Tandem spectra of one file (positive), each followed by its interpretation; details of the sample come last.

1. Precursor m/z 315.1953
69.0705 (4.8) (C5H9+)
81.0704 (9.4) (C6H9+)
93.0703 (5.8) (C7H9+)
95.0860 (10.9) (C7H11+)
105.0702 (5.9) (C8H9+)
107.0858 (9.4) (C8H11+)
109.1014 (100.0) (C8H13+)
110.1048 (9.4)
119.0856 (7.7) (C9H11+)
121.1013 (9.0)
123.1169 (6.7)
131.0856 (6.1)
133.1013 (9.0)
145.1011 (6.7)
147.0805 (6.7) (C10H11O+)
147.1167 (12.2)
149.0961 (13.6) (C10H13O+)
159.1169 (12.5)
161.1322 (5.6)
173.1323 (9.9)
187.1116 (29.2) (C13H15O+)
197.1326 (6.2) (C15H17+)
201.1275 (5.5) (C14H17O+)
211.1475 (4.7) (C16H19+)
213.1278 (6.2) (C15H17O+)
227.1791 (7.6) (C17H23+ loss of C3H4O3)
241.1946 (7.9) (C18H25+ loss of C2H2O3)
243.2105 (5.0) (C18H27+ loss of C2O3)
253.1948 (14.7) (C19H25+ loss of CH2O3)
269.1897 (99.9) (C19H25O+ loss of CH2O2)
270.1932 (23.5)
271.2052 (51.4) (C19H27O+ loss of CO2)
272.2084 (10.6)
297.1845 (9.2) (C20H25O2+ loss of H2O)
299.2003 (13.9)
315.1945 (17.0) (C20H27O3+ precursor)
Call: The ion is C20H27O3+. Elutes at 8.8 min.

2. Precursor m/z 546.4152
57.0705 (11.9) (C4H9+)
60.0450 (33.9)
69.0704 (13.7) (C5H9+)
74.0970 (100.0)
81.0704 (21.5) (C6H9+)
93.0703 (21.5) (C7H9+)
95.0859 (32.5) (C7H11+)
105.0701 (14.3) (C8H9+)
107.0858 (31.0) (C8H11+)
109.1015 (27.7) (C8H13+)
119.0857 (30.1) (C9H11+)
121.1012 (34.4)
123.1170 (12.6)
131.0855 (11.6)
133.1012 (36.9)
135.1167 (37.3)
145.1012 (21.0)
147.1168 (23.1)
149.1322 (11.4)
157.1010 (8.7)
159.1167 (26.0)
161.1323 (20.0)
163.1478 (9.7) (C12H19+)
171.1167 (13.4)
173.1324 (20.6)
175.1480 (25.8) (C13H19+)
177.1275 (10.4) (C12H17O+)
185.1326 (10.1)
187.1479 (25.4) (C14H19+)
201.1637 (23.3) (C15H21+)
203.1794 (27.6) (C15H23+)
205.1586 (16.4) (C14H21O+)
229.1588 (9.7) (C16H21O+)
247.1691 (50.6) (C16H23O2+)
265.1790 (21.5)
437.3405 (22.0) (C30H45O2+)
Call: The ion is C33H56NO5+. Elutes at 8.8 min.

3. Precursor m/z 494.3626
58.0658 (21.9) (C3H8N+)
60.0450 (53.9) (C2H6NO+)
67.0548 (12.4) (C5H7+)
69.0705 (17.4) (C5H9+)
70.0657 (12.9) (C4H8N+)
74.0970 (70.0) (C4H12N+)
81.0704 (32.1) (C6H9+)
93.0703 (31.8) (C7H9+)
95.0859 (34.7) (C7H11+)
105.0701 (20.6) (C8H9+)
107.0857 (34.3) (C8H11+)
109.1014 (47.3) (C8H13+)
119.0856 (22.7) (C9H11+)
121.1013 (40.4)
123.1169 (22.5)
131.0855 (17.9)
133.1011 (100.0)
135.1167 (92.1)
145.1011 (20.9)
147.1167 (36.7)
149.1325 (13.8)
159.1167 (30.0)
161.1323 (16.2)
171.1167 (12.1)
173.1324 (61.4)
185.1323 (18.4)
187.1481 (15.0) (C14H19+)
199.1482 (13.1) (C15H19+)
201.1639 (12.5) (C15H21+)
213.1639 (12.5) (C16H21+)
255.2101 (22.1) (C19H27+)
267.2094 (13.8)
301.2155 (14.2) (C20H29O2+)
435.3252 (15.0) (C30H43O2+ loss of C2H5NO)
437.3423 (12.0) (C30H45O2+ loss of C2H3NO)
494.3607 (53.9) (C32H48NO3+ precursor)
Call: The ion is C32H48NO3+. This ion alone may not settle the call. Elutes at 8.8 min.

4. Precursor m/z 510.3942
60.0451 (16.9) (C2H6NO+)
69.0705 (8.0) (C5H9+)
74.0970 (18.8) (C4H12N+)
81.0704 (17.6) (C6H9+)
93.0703 (11.6) (C7H9+)
95.0859 (26.5) (C7H11+)
107.0858 (20.7) (C8H11+)
109.1015 (22.7) (C8H13+)
119.0857 (19.8) (C9H11+)
121.1013 (23.8)
123.1170 (12.3)
133.1012 (33.6)
135.1168 (23.1)
137.1325 (10.6) (C10H17+)
145.1011 (19.6)
147.1168 (19.9)
149.1326 (10.0)
157.1013 (9.4)
159.1168 (22.9)
161.1324 (18.9)
163.1480 (8.2) (C12H19+)
171.1167 (9.9)
173.1325 (17.1)
175.1481 (13.2) (C13H19+)
185.1324 (11.8)
187.1482 (13.6) (C14H19+)
189.1640 (11.5) (C14H21+)
197.1324 (12.5) (C15H17+)
199.1480 (100.0) (C15H19+)
200.1515 (16.4)
201.1639 (31.3) (C15H21+)
211.1480 (9.0) (C16H19+)
213.1637 (19.7) (C16H21+)
215.1795 (9.3) (C16H23+)
419.3302 (17.7) (C30H43O+ loss of C3H9NO2)
510.3969 (31.4) (C33H52NO3+ precursor)
Call: The ion is C33H52NO3+. This ion alone may not settle the call. Elutes at 8.8 min.

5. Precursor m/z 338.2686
55.0549 (8.4) (C4H7+)
57.0705 (16.2) (C4H9+)
60.0450 (89.2) (C2H6NO+)
67.0548 (58.2) (C5H7+)
69.0704 (16.0) (C5H9+)
74.0970 (100.0) (C4H12N+)
79.0547 (10.0) (C6H7+)
81.0704 (71.3) (C6H9+)
82.0737 (5.6)
83.0860 (8.5) (C6H11+)
93.0703 (18.6) (C7H9+)
95.0859 (70.4) (C7H11+)
97.1017 (5.9) (C7H13+)
98.9845 (43.6)
100.1124 (8.2) (C6H14N+)
105.0701 (5.7) (C8H9+)
107.0859 (14.7) (C8H11+)
109.1014 (30.1) (C8H13+)
119.0856 (5.8) (C9H11+)
121.1013 (12.5)
123.1170 (12.9)
131.0854 (8.4)
133.1015 (6.5)
135.1169 (16.7)
137.1325 (11.3) (C10H17+)
140.1067 (9.2) (C8H14NO+)
147.1170 (6.0)
149.0959 (7.4) (C10H13O+)
149.1325 (11.7)
154.1227 (9.8) (C9H16NO+)
159.1163 (7.1)
161.1323 (6.4)
172.1336 (5.7) (C9H18NO2+)
173.1323 (8.8)
191.1792 (14.7) (C14H23+)
279.2313 (6.6) (C18H31O2+ loss of C2H5NO)
Call: The ion is C20H36NO3+. Elutes at 8.8 min.

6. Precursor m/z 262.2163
60.0450 (20.7) (C2H6NO+)
81.0704 (7.4) (C6H9+)
93.0703 (5.8) (C7H9+)
95.0859 (19.8) (C7H11+)
105.0702 (5.1) (C8H9+)
107.0858 (12.1) (C8H11+)
109.1014 (15.3) (C8H13+)
119.0856 (7.8) (C9H11+)
121.1013 (13.0)
123.1169 (3.9)
133.1012 (6.3)
147.1167 (13.5)
149.1324 (4.1)
161.1324 (9.2)
203.1792 (100.0) (C15H23+ loss of C2H5NO)
204.1826 (18.3)
220.2057 (6.2) (C15H26N+ loss of C2H2O)
262.2162 (23.5) (C17H28NO+ precursor)
Call: The ion is C17H28NO+. Elutes at 8.8 min.

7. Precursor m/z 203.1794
55.0549 (3.8) (C4H7+)
67.0548 (9.1) (C5H7+)
69.0705 (8.2) (C5H9+)
79.0547 (4.5) (C6H7+)
81.0704 (25.3) (C6H9+)
83.0859 (3.0) (C6H11+)
91.0546 (5.0) (C7H7+)
93.0703 (19.9) (C7H9+)
95.0859 (58.2) (C7H11+)
96.0891 (4.8)
105.0701 (19.7) (C8H9+ loss of C7H14)
106.0737 (2.0)
107.0858 (39.2) (C8H11+ loss of C7H12)
108.0892 (3.3)
109.1014 (47.5) (C8H13+ loss of C7H10)
110.1047 (3.5)
119.0856 (25.6) (C9H11+ loss of C6H12)
120.0889 (2.5)
121.1013 (37.8)
122.1045 (4.0)
123.1169 (10.2)
133.1012 (21.3)
134.1043 (2.2)
135.1170 (4.9)
143.0856 (3.5)
145.1011 (3.2)
147.1167 (46.0)
148.1200 (4.9)
149.1332 (2.4)
159.1165 (2.7)
161.0975 (2.1)
161.1324 (27.3)
162.1358 (3.6)
163.1487 (2.4) (C12H19+ loss of C3H4)
175.1481 (5.8) (C13H19+ loss of C2H4)
203.1792 (100.0) (C15H23+ precursor)
Call: The ion is C15H23+. Possibly an in-source product of scan 2. Elutes at 8.8 min.

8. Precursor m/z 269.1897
67.0548 (7.1) (C5H7+)
69.0704 (12.7) (C5H9+)
81.0704 (18.4) (C6H9+)
93.0703 (7.7) (C7H9+)
95.0859 (14.6) (C7H11+)
105.0701 (6.3) (C8H9+)
107.0858 (11.3) (C8H11+)
109.1014 (11.5) (C8H13+)
119.0856 (7.5) (C9H11+)
131.0855 (8.3)
133.1011 (8.6)
143.0855 (8.6) (C11H11+)
145.1011 (10.0)
147.0803 (23.8) (C10H11O+)
147.1167 (13.8)
157.0647 (12.2) (C11H9O+)
157.1011 (6.5)
159.1167 (15.8)
171.0803 (74.0) (C12H11O+ loss of C7H14)
171.1161 (9.2)
172.0837 (10.0)
173.1324 (10.8)
175.1116 (8.7) (C12H15O+ loss of C7H10)
185.1324 (11.4)
187.1116 (40.9) (C13H15O+ loss of C6H10)
197.1321 (7.0) (C15H17+ loss of C4H8O)
199.1117 (34.7) (C14H15O+ loss of C5H10)
209.1323 (11.7) (C16H17+ loss of C3H8O)
213.1272 (100.0) (C15H17O+ loss of C4H8)
214.1306 (17.9)
226.1349 (9.9)
227.1427 (63.4) (C16H19O+ loss of C3H6)
227.1791 (7.3) (C17H23+ loss of C2H2O)
228.1463 (11.6)
253.1945 (6.8)
269.1890 (48.1) (C19H25O+ precursor)
Call: The ion is C19H25O+. Elutes at 8.8 min.

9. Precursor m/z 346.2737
60.0451 (27.5) (C2H6NO+)
69.0705 (11.3) (C5H9+)
81.0704 (30.2) (C6H9+)
86.0605 (7.5) (C4H8NO+)
93.0703 (12.4) (C7H9+)
95.0859 (25.7) (C7H11+)
98.0968 (11.0) (C6H12N+)
105.0702 (10.2) (C8H9+)
107.0858 (18.6) (C8H11+)
109.1014 (26.7) (C8H13+)
119.0857 (15.9) (C9H11+)
121.1013 (26.5)
123.1169 (16.1)
133.1012 (16.1)
135.1169 (14.2)
140.1069 (10.9) (C8H14NO+)
145.1012 (12.9)
147.1167 (19.4)
149.0961 (17.1) (C10H13O+)
149.1325 (12.5)
159.1168 (12.8)
161.1324 (24.7)
163.1120 (12.5) (C11H15O+)
163.1480 (37.1) (C12H19+)
173.1324 (11.6)
175.1480 (9.1) (C13H19+)
177.1637 (18.6) (C13H21+)
179.1430 (8.2) (C12H19O+)
187.1480 (16.5) (C14H19+)
191.1793 (12.7) (C14H23+)
205.1586 (100.0) (C14H21O+)
206.1625 (19.7)
213.1635 (9.7) (C16H21+)
269.2263 (19.6) (C20H29+ loss of C2H7NO2)
287.2358 (28.4)
304.2629 (8.9) (C20H34NO+ loss of C2H2O)
Call: The ion is C22H36NO2+. Elutes at 8.8 min.

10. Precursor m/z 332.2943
57.0706 (7.0) (C4H9+)
60.0451 (67.8) (C2H6NO+)
67.0549 (8.9) (C5H7+)
69.0705 (30.8) (C5H9+)
72.0450 (42.9) (C3H6NO+)
81.0704 (62.9) (C6H9+)
83.0860 (14.7) (C6H11+)
93.0703 (19.4) (C7H9+)
95.0859 (65.3) (C7H11+)
97.1015 (7.8) (C7H13+)
98.0968 (36.6) (C6H12N+)
107.0858 (34.0) (C8H11+)
109.1014 (58.3) (C8H13+)
119.0857 (8.3) (C9H11+)
121.1013 (36.8)
123.1169 (26.9)
128.1071 (21.5) (C7H14NO+)
133.1011 (8.7)
135.1168 (41.2)
137.1325 (16.6) (C10H17+)
140.1069 (100.0) (C8H14NO+)
141.1104 (10.5)
147.1168 (9.1)
149.1324 (74.2)
150.1358 (8.7)
163.1480 (70.3) (C12H19+)
164.1516 (9.7)
177.1636 (19.5) (C13H21+)
184.1695 (37.3) (C11H22NO+)
191.1793 (49.5) (C14H23+)
192.1826 (8.8)
203.1795 (9.7) (C15H23+)
205.1951 (17.8) (C15H25+)
217.1951 (12.5) (C16H25+)
273.2573 (15.2) (C20H33+ loss of C2H5NO)
332.2936 (69.0) (C22H38NO+ precursor)
Call: The ion is C22H38NO+. Elutes at 8.8 min.

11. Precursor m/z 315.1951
131.0855 (4.2)
145.0646 (4.0) (C10H9O+)
147.0803 (6.3) (C10H11O+)
171.0802 (4.8) (C12H11O+)
187.1116 (100.0) (C13H15O+)
188.1150 (15.4)
199.1117 (11.2) (C14H15O+)
213.1273 (8.3) (C15H17O+)
227.1427 (6.9) (C16H19O+ loss of C4H8O2)
269.1900 (7.1) (C19H25O+ loss of CH2O2)
271.2048 (3.2)
315.1952 (26.8) (C20H27O3+ precursor)
Call: Level 2: 1,4a-dimethyl-9-oxo-7-propan-2-yl-3,4,10,10a-tetrahydro-2H-phenanthrene-1-carboxylic acid | C20H26O3 | [M+H]+ | CC(C)c1ccc2c(c1)C(=O)CC1C(C)(C(=O)O)CCCC21C. Elutes at 8.9 min.

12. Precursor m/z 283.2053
55.0549 (4.7) (C4H7+)
69.0705 (6.4) (C5H9+)
81.0704 (7.6) (C6H9+)
83.0861 (5.8) (C6H11+)
95.0859 (10.3) (C7H11+)
105.0702 (4.3) (C8H9+)
107.0858 (9.5) (C8H11+)
109.1015 (16.6) (C8H13+)
121.1014 (4.4)
123.1169 (15.4)
131.0856 (8.5)
133.1011 (9.5)
143.0855 (4.2) (C11H11+)
145.0648 (8.6) (C10H9O+)
145.1012 (6.4)
147.0804 (4.5) (C10H11O+)
147.1165 (4.2)
159.0804 (65.0) (C11H11O+)
159.1161 (5.1)
160.0837 (8.8)
161.0960 (75.9) (C11H13O+)
162.0993 (9.5)
169.1014 (4.2) (C13H13+)
171.1168 (4.8)
173.1323 (4.7)
183.1169 (4.9) (C14H15+)
185.1321 (4.2)
187.1118 (6.9) (C13H15O+ loss of C7H12)
195.1167 (10.5) (C15H15+ loss of C5H12O)
197.1324 (5.8) (C15H17+ loss of C5H10O)
199.1119 (3.9) (C14H15O+ loss of C6H12)
209.1323 (4.0) (C16H17+ loss of C4H10O)
215.1065 (5.3)
225.1274 (4.7) (C16H17O+ loss of C4H10)
241.1219 (8.4)
283.2048 (100.0) (C20H27O+ precursor)
Call: The ion is C20H27O+. Elutes at 8.9 min.

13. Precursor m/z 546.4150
57.0705 (13.6) (C4H9+)
60.0450 (26.9)
69.0704 (10.1) (C5H9+)
74.0970 (100.0)
81.0704 (19.9) (C6H9+)
93.0703 (17.7) (C7H9+)
95.0859 (23.4) (C7H11+)
105.0702 (12.0) (C8H9+)
107.0858 (23.9) (C8H11+)
109.1014 (22.3) (C8H13+)
119.0857 (17.0) (C9H11+)
121.1013 (24.3)
123.1169 (13.2)
131.0855 (9.8)
133.1012 (30.7)
135.1168 (25.7)
145.1012 (12.8)
147.1167 (15.3)
149.1324 (7.9)
151.0616 (10.0)
151.1122 (6.8) (C10H15O+)
157.1013 (7.0)
159.1167 (15.5)
161.1325 (10.8)
171.1164 (9.7)
173.1325 (14.1)
175.1483 (10.2) (C13H19+)
185.1322 (6.9)
187.1481 (13.6) (C14H19+)
201.1638 (12.7) (C15H21+)
203.1794 (11.2) (C15H23+)
211.1474 (8.3) (C16H19+)
247.1693 (21.5) (C16H23O2+)
253.1947 (11.5) (C19H25+)
265.1787 (7.8)
437.3411 (8.3) (C30H45O2+)
Call: The ion is C33H56NO5+. Elutes at 8.9 min.

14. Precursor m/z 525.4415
58.0658 (7.5) (C3H8N+)
60.0450 (21.6) (C2H6NO+)
69.0705 (10.3) (C5H9+)
70.0657 (22.4) (C4H8N+)
74.0970 (25.8) (C4H12N+)
81.0704 (20.1) (C6H9+)
93.0703 (15.0) (C7H9+)
95.0859 (27.1) (C7H11+)
105.0701 (10.2) (C8H9+)
107.0858 (21.9) (C8H11+)
109.1014 (23.9) (C8H13+)
112.0759 (7.5) (C6H10NO+)
119.0856 (17.4) (C9H11+)
121.1013 (25.5)
123.1170 (11.9)
131.0856 (7.2)
133.1012 (27.1)
135.1168 (26.3)
145.1012 (10.9)
147.1167 (18.8)
149.1325 (8.5)
159.1167 (16.0)
161.1325 (14.4)
173.1324 (19.2)
175.1483 (10.4) (C13H19+)
176.1428 (13.6) (C12H18N+)
185.1322 (7.6)
187.1481 (13.6) (C14H19+)
191.1794 (16.2) (C14H23+)
199.1479 (9.1) (C15H19+)
201.1636 (8.6) (C15H21+)
221.1650 (8.4) (C13H21N2O+)
448.3932 (11.8) (C32H50N+ loss of C2H7NO2)
507.4306 (40.3) (C34H55N2O+ loss of H2O)
508.4352 (17.5)
525.4390 (100.0) (C34H57N2O2+ precursor)
Call: Likely formula C34H56N2O2 ([M+H]+, ion C34H57N2O2+). Elutes at 8.9 min.

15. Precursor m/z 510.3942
60.0450 (5.8) (C2H6NO+)
69.0705 (5.0) (C5H9+)
81.0704 (8.6) (C6H9+)
93.0703 (5.6) (C7H9+)
95.0859 (13.6) (C7H11+)
105.0701 (4.8) (C8H9+)
107.0857 (12.7) (C8H11+)
109.1014 (12.1) (C8H13+)
119.0856 (10.2) (C9H11+)
121.1013 (11.1)
123.1170 (6.7)
133.1011 (12.6)
135.1168 (11.5)
145.1011 (13.4)
147.1167 (8.6)
149.1324 (5.4)
157.1012 (6.8)
159.1168 (11.5)
161.1324 (9.2)
163.1480 (4.4) (C12H19+)
171.1167 (6.3)
173.1324 (8.1)
175.1482 (6.1) (C13H19+)
185.1324 (7.1)
187.1479 (9.0) (C14H19+)
189.1635 (6.0) (C14H21+)
197.1324 (10.2) (C15H17+)
199.1480 (100.0) (C15H19+)
200.1514 (17.3)
201.1640 (12.3) (C15H21+)
211.1478 (4.6) (C16H19+)
213.1636 (22.1) (C16H21+)
215.1795 (7.2) (C16H23+)
231.1741 (15.5) (C16H23O+)
419.3306 (7.2) (C30H43O+ loss of C3H9NO2)
510.3948 (17.1) (C33H52NO3+ precursor)
Call: The ion is C33H52NO3+. This ion alone may not settle the call. Elutes at 8.9 min.

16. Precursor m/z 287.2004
71.0497 (3.7)
81.0704 (4.8) (C6H9+)
85.0652 (100.0) (C5H9O+)
86.0685 (6.2)
95.0858 (4.4) (C7H11+)
107.0857 (3.3)
109.1014 (3.7)
133.1011 (4.4)
143.0854 (5.4) (C11H11+)
149.0960 (3.1)
157.1011 (5.0)
159.1167 (4.5)
167.0854 (4.0)
169.1010 (26.3) (C13H13+)
170.1044 (4.5)
183.1167 (6.2) (C14H15+)
185.1323 (5.4)
199.1480 (4.2) (C15H19+ loss of C4H8O2)
209.1322 (25.1) (C16H17+ loss of C3H10O2)
210.1356 (4.7)
211.1479 (21.2) (C16H19+ loss of C3H8O2)
212.1513 (4.4)
225.1635 (8.6) (C17H21+ loss of C2H6O2)
227.1789 (5.9) (C17H23+ loss of C2H4O2)
251.1790 (15.3) (C19H23+ loss of 2 H2O)
252.1825 (3.7)
269.1899 (7.6) (C19H25O+ loss of H2O)
287.1992 (3.1) (C19H27O2+ precursor)
Call: The ion is C19H27O2+. Elutes at 8.9 min.

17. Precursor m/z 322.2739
55.0549 (4.7) (C4H7+)
57.0706 (4.3) (C4H9+)
60.0451 (30.3) (C2H6NO+)
67.0549 (4.5) (C5H7+)
69.0705 (11.0) (C5H9+)
81.0704 (16.8) (C6H9+)
83.0860 (6.9) (C6H11+)
86.0605 (17.5) (C4H8NO+)
93.0703 (8.3) (C7H9+)
95.0860 (21.5) (C7H11+)
97.1015 (6.0) (C7H13+)
99.0809 (4.5) (C6H11O+)
105.0704 (4.6) (C8H9+)
107.0858 (11.8) (C8H11+)
109.1015 (18.1) (C8H13+)
119.0857 (6.4) (C9H11+)
121.1013 (16.1)
123.1170 (15.2)
133.1013 (7.1)
135.1169 (12.0)
137.1325 (12.5) (C10H17+)
147.1168 (6.7)
149.1325 (13.8)
161.1324 (7.9)
163.1482 (10.8) (C12H19+)
175.1482 (15.9) (C13H19+)
177.1643 (3.3)
181.1015 (5.2)
189.1638 (14.9) (C14H21+)
197.1323 (6.1)
203.1792 (3.2)
223.1482 (6.5)
245.2263 (100.0) (C18H29+ loss of C2H7NO2)
246.2297 (22.6)
265.1943 (3.4)
282.2196 (4.2)
Call: The ion is C20H36NO2+. Elutes at 8.9 min.

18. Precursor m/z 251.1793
155.0854 (5.1) (C12H11+ loss of C7H12)
167.0855 (12.8) (C13H11+ loss of C6H12)
179.0854 (5.3) (C14H11+ loss of C5H12)
180.0929 (4.8)
181.1010 (8.9) (C14H13+ loss of C5H10)
193.1010 (3.6)
194.1088 (9.0)
195.1164 (9.3) (C15H15+ loss of C4H8)
197.1325 (4.0)
208.1245 (9.4)
209.1322 (100.0) (C16H17+ loss of C3H6)
210.1357 (19.7)
211.1485 (3.6)
251.1791 (36.5) (C19H23+ precursor)
Call: The ion is C19H23+. Elutes at 8.9 min.

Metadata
Source given for the study: environmental samples
Acquired on: Q Exactive HF
Preparation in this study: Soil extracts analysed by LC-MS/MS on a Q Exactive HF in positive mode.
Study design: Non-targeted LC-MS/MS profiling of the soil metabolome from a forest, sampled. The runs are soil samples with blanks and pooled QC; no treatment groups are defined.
Material: forest soil
Method: positive mode LC-MS/MS, Q Exactive HF
Setting: forest
Project: Tuebingen Forest Soil Meta-Metabolome
Accession: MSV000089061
